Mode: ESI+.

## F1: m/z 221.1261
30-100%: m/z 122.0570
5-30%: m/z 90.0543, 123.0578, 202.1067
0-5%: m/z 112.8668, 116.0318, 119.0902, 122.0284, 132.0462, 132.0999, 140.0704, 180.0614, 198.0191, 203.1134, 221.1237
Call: The ion is C10H18N2NaO2+. (p = 0.92). RT 33 s.
Annotated peaks: 221.1237 precursor; 122.0570 C5H9NNaO+ loss of C5H9NO; 90.0543 C3H8NO2+

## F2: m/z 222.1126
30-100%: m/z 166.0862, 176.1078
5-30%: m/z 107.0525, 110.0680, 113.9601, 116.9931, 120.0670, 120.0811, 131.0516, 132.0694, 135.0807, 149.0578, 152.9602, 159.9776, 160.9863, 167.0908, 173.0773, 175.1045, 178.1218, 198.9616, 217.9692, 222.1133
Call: C12H16NO3+; most likely C12H15NO3 as [M+H]+. No structure assigned. (p = 0.97). RT 173 s.
Possible structures for C12H15NO3 [M+H]+ (probability): 3-phenyl-2-(propanoylamino)propanoic acid, CCC(=O)NC(Cc1ccccc1)C(=O)O: 31%; other: 69%
Annotated peaks: 222.1133 precursor; 178.1218 C11H16NO+ loss of CO2; 176.1078 C11H14NO+ loss of CH2O2; 166.0862 C9H12NO2+ loss of C3H4O; 135.0807 C9H11O+ loss of C3H5NO2; 120.0811 C8H10N+

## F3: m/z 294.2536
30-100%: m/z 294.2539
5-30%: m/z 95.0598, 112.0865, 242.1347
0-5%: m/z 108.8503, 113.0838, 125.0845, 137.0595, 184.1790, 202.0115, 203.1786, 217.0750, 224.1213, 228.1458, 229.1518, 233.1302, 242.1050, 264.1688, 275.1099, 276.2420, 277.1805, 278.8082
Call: C17H32N3O+; most likely C17H31N3O as [M+H]+. No structure assigned. (p = 0.95). RT 275 s.
Possible structures for C17H31N3O [M+H]+ (probability): histamine-C12:0, CCCCCCCCCCCC(=O)NCCc1ncc[nH]1: 10%; other: 90%
Annotated peaks: 294.2539 precursor; 276.2420 C17H30N3+ loss of H2O; 112.0865 C5H10N3+; 95.0598 C5H7N2+

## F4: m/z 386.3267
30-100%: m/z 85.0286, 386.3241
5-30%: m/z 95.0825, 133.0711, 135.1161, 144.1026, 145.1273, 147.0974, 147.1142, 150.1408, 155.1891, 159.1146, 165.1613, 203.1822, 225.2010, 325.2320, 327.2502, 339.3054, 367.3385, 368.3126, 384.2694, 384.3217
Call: Lipid: CAR 15:0 (C22H43NO4, [M+H]+). Branching and the place of the chain on the backbone are not determined. RT 346 s.
Annotated peaks: 144.1026 C7H14NO2+; 135.1161 C10H15+; 85.0286 C4H5O2+

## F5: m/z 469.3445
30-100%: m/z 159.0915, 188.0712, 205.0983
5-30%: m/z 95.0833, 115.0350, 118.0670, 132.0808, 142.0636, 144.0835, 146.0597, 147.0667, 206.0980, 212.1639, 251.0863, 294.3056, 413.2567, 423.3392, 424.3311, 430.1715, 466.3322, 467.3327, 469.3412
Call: Tentative: FA 18:1 amide of tryptophan (C29H44N2O3, [M+H]+). RT 440 s.
Annotated peaks: 469.3412 precursor; 423.3392 C28H43N2O+ loss of CH2O2; 205.0983 C11H13N2O2+; 188.0712 C11H10NO2+; 159.0915 C10H11N2+; 146.0597 C9H8NO+; 132.0808 C9H10N+

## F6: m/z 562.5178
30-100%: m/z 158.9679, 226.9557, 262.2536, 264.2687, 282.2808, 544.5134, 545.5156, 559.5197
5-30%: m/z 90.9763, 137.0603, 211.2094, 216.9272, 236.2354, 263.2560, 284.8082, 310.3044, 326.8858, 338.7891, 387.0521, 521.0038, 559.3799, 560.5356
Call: Fragments are those of a ceramide. Mass fits Cer 36:3;O2, C36H67NO3, as [M+H]+. RT 560 s.
Annotated peaks: 264.2687 C18H34N+; 262.2536 C18H32N+; 137.0603 C8H9O2+

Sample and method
Source: Homo sapiens
Instrument: impact
Time: day 12
Material: feces
Method: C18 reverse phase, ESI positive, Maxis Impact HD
Clinical group: healthy
Extract: ethanol-water (9:1)
Data set: Malawi Legume Study
